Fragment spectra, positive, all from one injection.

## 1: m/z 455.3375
# Intense (40-100%)
437.3244 [C26H45O5+ (loss of H2O)] 401.3034 [C26H41O3+ (loss of 3 H2O)] 305.2098 301.2165 279.2307 [C18H31O2+] 263.2370 [C18H31O+] 245.2260 [C18H29+] 179.1418 157.0863 [C8H13O3+] 151.1113 [C10H15O+] 133.1003 [C10H13+] 109.1011 [C8H13+] 97.1010 [C7H13+] 95.0854 [C7H11+] 83.0853 [C6H11+] 81.0702 [C6H9+] 69.0698 [C5H9+]
# Moderate (10-40%)
419.3152 [C26H43O4+ (loss of 2 H2O)] 383.2932 [C26H39O2+ (loss of H8O4)] 287.2001 277.2161 [C18H29O2+] 251.2015 175.1474 [C13H19+] 161.1318 [C12H17+] 139.0756 [C8H11O2+] 123.1167 [C9H15+] 111.0807 [C7H11O+] 57.0696 [C4H9+]
Assignment: C26H47O6+ fits the precursor and fragments; [M+H]+ of C26H46O6. Structure not assigned.

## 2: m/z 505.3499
# Intense (40-100%)
505.3479 [precursor] 289.1769 [C16H26NaO3+]
# Moderate (10-40%)
239.1613 [C12H24NaO3+]
# Faint (0-10%)
487.3372 393.2680 381.3156 357.2421 337.2310 321.2540 319.2255 [C20H31O3+] 309.1296 291.1893 290.1788 282.1802 117.0690 100.1149 71.0595 67.0549
Assignment: Likely formula C28H50O6 ([M+Na]+, ion C28H50NaO6+).

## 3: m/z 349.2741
# Intense (40-100%)
331.2629 [C22H35O2+ (loss of H2O)] 313.2516 [C22H33O+ (loss of 2 H2O)] 247.2050 [C17H27O+]
# Moderate (10-40%)
303.2675 [C21H35O+ (loss of CH2O2)] 295.2414 [C22H31+ (loss of 3 H2O)] 285.2580 [C21H33+ (loss of CH2O2 + H2O)] 243.1736 233.1893 [C16H25O+] 215.1803 [C16H23+] 207.1736 [C14H23O+] 177.1270 [C12H17O+] 159.1167 [C12H15+] 149.1331 [C11H17+] 135.1166 [C10H15+] 123.1173 [C9H15+] 109.1008 [C8H13+] 107.0854 [C8H11+] 107.0482 [C7H7O+] 97.0644 [C6H9O+] 95.0856 [C7H11+] 93.0703 [C7H9+] 81.0699 [C6H9+] 79.0543 [C6H7+] 71.0862 [C5H11+] 69.0699 [C5H9+] 67.0548 [C5H7+] 55.0545 [C4H7+] 43.0543 [C3H7+]
Assignment: The ion is C22H37O3+.
Structure candidates for C22H38O4 [M+H-H2O]+, most likely first: 12% 7-[2-(3-hydroxydec-1-enyl)-5-oxocyclopentyl]heptanoic acid, CCCCCCCC(O)C=CC1CCC(=O)C1CCCCCCC(=O)O; 8% CCCCCC(O)C=CC1CCC(=O)C1CCCCC(C)(C)CC(=O)O; 80% none of these

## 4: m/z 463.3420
# Intense (40-100%)
463.3396 [precursor] 445.3304 [C28H45O4+ (loss of H2O)] 427.3187 409.3103 [C28H41O2+ (loss of 3 H2O)] 349.2383 [C21H33O4+] 331.2254 [C21H31O3+]
# Moderate (10-40%)
410.3086 403.3183 399.3272 339.2316 329.2467 [C22H33O2+] 313.2141 303.2295 295.2033 289.2154 [C19H29O2+] 275.1996 [C18H27O2+] 253.1922 233.1529 [C15H21O2+] 217.1585 [C15H21O+] 215.1420 [C15H19O+] 209.1308 205.1594 [C14H21O+] 197.1321 [C15H17+] 123.0791 99.0799 [C6H11O+] 95.0846 [C7H11+] 81.0691 [C6H9+]
# Faint (0-10%)
241.1595 [C17H21O+]
Assignment: The ion is C28H47O5+.

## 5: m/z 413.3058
# Intense (40-100%)
413.3043 [precursor] 277.2159 [C18H29O2+]
# Moderate (10-40%)
395.2933 [C27H39O2+ (loss of H2O)] 367.2986 [C26H39O+ (loss of CH2O2)]
# Faint (0-10%)
377.2824 [C27H37O+ (loss of 2 H2O)] 278.2171 269.1909 [C19H25O+] 201.1263 195.1362 189.1257 175.1116 [C12H15O+] 173.0948 171.1173 [C13H15+] 163.1106 161.1327 [C12H17+] 161.0966 [C11H13O+] 159.1159 [C12H15+] 149.1320 [C11H17+] 149.0946 145.0999 135.1162 [C10H15+] 133.1014 [C10H13+] 121.1000 109.1004 [C8H13+] 97.0651 [C6H9O+] 95.0854 [C7H11+] 83.0866 81.0697 [C6H9+]
Assignment: Likely formula C27H40O3 ([M+H]+, ion C27H41O3+). Likely class: Steroids and steroid derivatives.
Structure candidates for C27H40O3 [M+H]+, most likely first: 15% CC(CCCC(C)C1CCC2C3C=CC4=CC(=O)CCC4(C)C3CCC12C)C(=O)O (in silico); 4% COC(=O)CCCCC(C)C1CCC2C3C=CC4=CC(=O)CCC4(C)C3CCC12C; 81% none of these

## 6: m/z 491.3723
# Intense (40-100%)
491.3688 [precursor] 473.3616 [C30H49O4+ (loss of H2O)] 455.3503 [C30H47O3+ (loss of 2 H2O)] 375.3245 [C25H43O2+] 81.0698 [C6H9+]
# Moderate (10-40%)
437.3418 [C30H45O2+ (loss of 3 H2O)] 391.2826 [C24H39O4+] 377.2668 341.2473 333.2778 [C22H37O2+] 277.2167 [C18H29O2+] 237.1839 [C15H25O2+] 235.1692 [C15H23O2+] 223.1687 [C14H23O2+] 217.1577 [C15H21O+] 189.1645 [C14H21+] 187.1471 [C14H19+] 163.1491 135.0803 [C9H11O+] 133.1004 [C10H13+] 121.1016 [C9H13+] 107.0859 [C8H11+] 99.0804 [C6H11O+] 99.0436 [C5H7O2+] 95.0845 83.0857 [C6H11+] 69.0696 [C5H9+] 67.0550 [C5H7+]
Assignment: The ion is best explained as C30H51O5+.

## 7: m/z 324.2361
# Intense (40-100%)
112.0757 [C6H10NO+]
# Moderate (10-40%)
324.2357 [precursor] 146.0634 [C6H12NOS+] 123.1166 [C9H15+] 69.0701 [C5H9+]
# Faint (0-10%)
186.0940 179.1801 109.1009 [C8H13+] 95.0855 83.0857 [C6H11+]
Assignment: Ion formula probably C19H34NOS+.

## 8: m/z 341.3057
# Intense (40-100%)
341.3051 [precursor] 85.1015 [C6H13+] 71.0860 [C5H11+] 57.0704 [C4H9+]
# Moderate (10-40%)
109.1011 [C8H13+] 97.1014 [C7H13+] 95.0858 [C7H11+] 83.0856 [C6H11+] 81.0700 [C6H9+] 69.0701 [C5H9+] 57.0340 [C3H5O+] 43.0549 [C3H7+]
# Faint (0-10%)
285.2780 [C18H37O2+ (loss of C3H4O)] 267.2680 187.0057 172.9901 137.1319 123.1159 [C9H15+] 111.1173 [C8H15+] 103.0750 89.0597 67.0547 [C5H7+] 55.0548 [C4H7+] 41.0391
Assignment: The ion is C21H41O3+.

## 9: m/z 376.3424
# Intense (40-100%)
341.3047 [C21H41O3+ (loss of H2O + NH3)] 95.0855 [C7H11+] 85.1012 [C6H13+] 71.0859 [C5H11+] 57.0702
# Moderate (10-40%)
285.2781 [C18H37O2+ (loss of C3H9NO2)] 267.2674 [C18H35O+] 123.1165 [C9H15+] 111.1172 [C8H15+] 109.1010 [C8H13+] 97.1011 [C7H13+] 83.0857 [C6H11+] 81.0701 [C6H9+] 69.0701 67.0545
# Faint (0-10%)
342.3080 249.2575 [C18H33+] 165.1635 [C12H21+] 151.1490 [C11H19+] 137.1326 [C10H17+] 125.1323 [C9H17+] 103.0753 [C5H11O2+] 99.1168 [C7H15+] 75.0443 [C3H7O2+] 57.0343 55.0543 43.0547
Assignment: MG 18:0, C21H42O4, [M+NH4]+ (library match). The spectrum gives chain length, not branching or attachment site.

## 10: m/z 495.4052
# Intense (40-100%)
477.3940 [C30H53O4+ (loss of H2O)] 459.3818 [C30H51O3+ (loss of 2 H2O)] 441.3716 [C30H49O2+ (loss of 3 H2O)] 317.2473 97.1007 [C7H13+] 83.0856 [C6H11+]
# Moderate (10-40%)
442.3762 431.3887 [C29H51O2+ (loss of CH2O2 + H2O)] 423.3607 [C30H47O+ (loss of H8O4)] 417.3717 [C28H49O2+ (loss of C2H6O3)] 375.3607 [C26H47O+] 319.2625 [C21H35O2+] 195.1370 [C12H19O2+] 179.1424 [C12H19O+] 165.1265 [C11H17O+] 147.1160 [C11H15+] 135.1164 [C10H15+] 125.1317 [C9H17+] 111.1162 [C8H15+] 109.1009 [C8H13+] 95.0854 [C7H11+] 85.1009 [C6H13+] 85.0280 [C4H5O2+] 81.0698 [C6H9+] 71.0858 [C5H11+] 69.0697 [C5H9+] 57.0701 [C4H9+] 46.0655
Assignment: Level 4: C30H55O5+.

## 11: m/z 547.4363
# Intense (40-100%)
433.3303 [C27H45O4+] 415.3200 [C27H43O3+] 397.3085
# Moderate (10-40%)
547.4307 [precursor] 529.4241 [C34H57O4+ (loss of H2O)] 511.4124 [C34H55O3+ (loss of 2 H2O)] 493.4019 [C34H53O2+ (loss of 3 H2O)] 434.3357
# Faint (0-10%)
530.4263 512.4170 416.3236 413.3398 [C28H45O2+] 398.3105 395.3271 395.2937 383.3300 [C27H43O+] 379.2987 331.2620 [C22H35O2+] 313.2531 [C22H33O+] 305.2477 291.2314 [C19H31O2+] 279.2292 271.2065 237.1862 231.1746 [C16H23O+] 227.1779 201.1613 67.0545
Assignment: Formula only (level 4): ion C34H59O5+; adduct uncertain.

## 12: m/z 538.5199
# Intense (40-100%)
264.2683 [C18H34N+]
# Moderate (10-40%)
520.5076 [C34H66NO2+ (loss of H2O)] 236.2360 104.1075
# Faint (0-10%)
521.4176 503.4079 319.2245 282.2792 [C18H36NO+] 279.2317 265.2709 121.1012 109.1003
Assignment: ceramide; Cer 18:1;O2/16:0; C34H67NO3; [M+H]+.

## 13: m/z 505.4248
# Intense (40-100%)
505.4238 [precursor] 487.4161 [C32H55O3+ (loss of H2O)] 469.4031 [C32H53O2+ (loss of 2 H2O)]
# Moderate (10-40%)
470.4068 459.4205 [C31H55O2+ (loss of CH2O2)] 451.3939 [C32H51O+ (loss of 3 H2O)] 251.1997 [C16H27O2+] 237.1821 161.1287 88.1124 83.0860 [C6H11+] 81.0697 [C6H9+] 46.0660
# Faint (0-10%)
488.4212 389.3401 [C26H45O2+] 375.3262 [C25H43O2+] 371.3324 195.1379 [C12H19O2+] 185.1307 181.1220 [C11H17O2+] 131.0862 [C10H11+] 111.1151 107.0850 [C8H11+] 95.0861 [C7H11+] 74.0965 71.0863 [C5H11+] 69.0695 [C5H9+] 57.0702 [C4H9+]
Assignment: The ion is C32H57O4+.

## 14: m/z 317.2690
# Intense (40-100%)
109.1017 [C8H13+] 97.1014 [C7H13+] 83.0861 [C6H11+] 69.0704 [C5H9+] 57.0694 [C4H9+]
# Moderate (10-40%)
241.0751 195.1019 163.1469 147.1181 141.1260 141.0925 137.1326 [C10H17+] 133.1009 [C10H13+] 123.1163 [C9H15+] 121.1014 [C9H13+] 119.0854 [C9H11+] 111.1160 [C8H15+] 107.0873 95.0847 [C7H11+] 93.0690 [C7H9+] 87.0426 85.0652 [C5H9O+] 82.0736 81.0694 [C6H9+] 79.0538 [C6H7+] 74.0602 71.0852 [C5H11+] 55.0546 [C4H7+]
Assignment: Likely formula C18H36O4 ([M+H]+, ion C18H37O4+).

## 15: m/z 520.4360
# Intense (40-100%)
503.4090 [C32H55O4+ (loss of NH3)] 485.3978 [C32H53O3+ (loss of H2O + NH3)] 467.3881 [C32H51O2+ (loss of 2 H2O + NH3)] 251.2009 [C16H27O2+] 223.1689 [C14H23O2+]
# Moderate (10-40%)
391.3557 [C26H47O2+] 391.2827 [C24H39O4+] 279.2321 [C18H31O2+] 233.2243 205.1575 187.1472 [C14H19+] 184.0723 [C9H12O4+•] 181.1217 [C11H17O2+] 167.1059 [C10H15O2+] 163.1470 153.0903 [C9H13O2+] 137.1325 [C10H17+] 131.0853 [C10H11+] 123.1154 121.0997 109.1009 [C8H13+] 100.1122 95.0854 [C7H11+] 83.0853 [C6H11+] 81.0700 [C6H9+] 69.0703 [C5H9+] 67.0544 [C5H7+] 57.0701 [C4H9+]
Assignment: Ion formula probably C32H58NO4+.

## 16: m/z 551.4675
# Intense (40-100%)
533.4545 [C34H61O4+ (loss of H2O)]
# Moderate (10-40%)
534.4562 515.4442 [C34H59O3+ (loss of 2 H2O)] 497.4352 [C34H57O2+ (loss of 3 H2O)] 279.2317 [C18H31O2+] 97.1008 [C7H13+]
# Faint (0-10%)
487.4512 [C33H59O2+ (loss of CH2O2 + H2O)] 403.3572 [C27H47O2+] 399.3572 293.2477 [C19H33O2+] 277.2158 [C18H29O2+] 266.2157 265.2153 [C17H29O2+] 237.1846 [C15H25O2+] 173.1301 171.1039 149.1322 [C11H17+] 137.1309 125.0959 [C8H13O+] 123.1160 [C9H15+] 111.1166 [C8H15+] 95.0843 83.0852 [C6H11+] 81.0695 [C6H9+] 69.0699 [C5H9+] 67.0542 [C5H7+] 57.0698 [C4H9+] 46.0659
Assignment: Ion formula probably C34H63O5+.

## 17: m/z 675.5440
# Intense (40-100%)
184.0733 [C5H15NO4P+]
# Moderate (10-40%)
675.5396 [precursor]
# Faint (0-10%)
185.0763 100.1119
Assignment: Fragments are those of a sphingomyelin. Mass fits SM 32:1;O2, C37H75N2O6P, as [M+H]+.

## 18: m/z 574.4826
# Intense (40-100%)
557.4554 [C36H61O4+ (loss of NH3)] 279.2326 [C18H31O2+] 277.2157 [C18H29O2+]
# Moderate (10-40%)
558.4584 539.4395 521.4343 [C36H57O2+ (loss of 2 H2O + NH3)] 280.2339 278.2216 173.1328 [C13H17+] 149.1324 [C11H17+] 147.1174 [C11H15+] 137.1329 [C10H17+] 135.1169 [C10H15+] 123.1165 [C9H15+] 121.0998 109.1010 [C8H13+] 107.0852 [C8H11+] 97.1001 95.0857 [C7H11+] 93.0688 83.0859 [C6H11+] 81.0697 [C6H9+] 67.0540 [C5H7+]
# Faint (0-10%)
265.2148 209.1528 [C13H21O2+] 159.1165 [C12H15+] 151.1466 123.0820
Assignment: Ion formula probably C36H64NO4+.

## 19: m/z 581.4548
# Intense (40-100%)
581.4526 [precursor]
# Moderate (10-40%)
302.2211
# Faint (0-10%)
563.4886 545.4926 528.4802 527.4781 517.4894 484.3385 450.1359 435.3842 [C28H51O3+] 431.0677 421.3717 403.3518 301.2099 297.2825 263.2389 245.2254 [C18H29+] 211.1682 [C13H23O2+] 175.1480 [C13H19+] 155.1057 [C9H15O2+] 129.0860 125.1305 111.1162 [C8H15+] 107.0857 [C8H11+] 97.1002 [C7H13+] 85.1011 [C6H13+] 83.0855 [C6H11+] 67.0542 [C5H7+]
Assignment: The ion is C36H62NaO4+. This ion alone may not settle the call.

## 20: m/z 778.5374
# Intense (40-100%)
778.5369 [precursor] 184.0731 [C5H15NO4P+]
# Faint (0-10%)
185.0758 86.0960
Assignment: Lipid PC 36:6 (C44H76NO8P, [M+H]+); chains and positions are not fixed.

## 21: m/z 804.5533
# Intense (40-100%)
804.5529 [precursor] 184.0737 [C5H15NO4P+]
# Faint (0-10%)
86.0969
Assignment: Likely formula C46H78NO8P ([M+H]+, ion C46H79NO8P+). Likely class: Glycerophospholipids.

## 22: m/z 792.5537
# Intense (40-100%)
792.5533 [precursor] 184.0734 [C5H15NO4P+]
# Faint (0-10%)
86.0964
Assignment: Ion formula probably C45H79NO8P+.

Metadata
Species: Homo sapiens
Mass spectrometer: 6545 Q-TOF LC/MS
Sample metadata: dose: 20 uL injection
Study: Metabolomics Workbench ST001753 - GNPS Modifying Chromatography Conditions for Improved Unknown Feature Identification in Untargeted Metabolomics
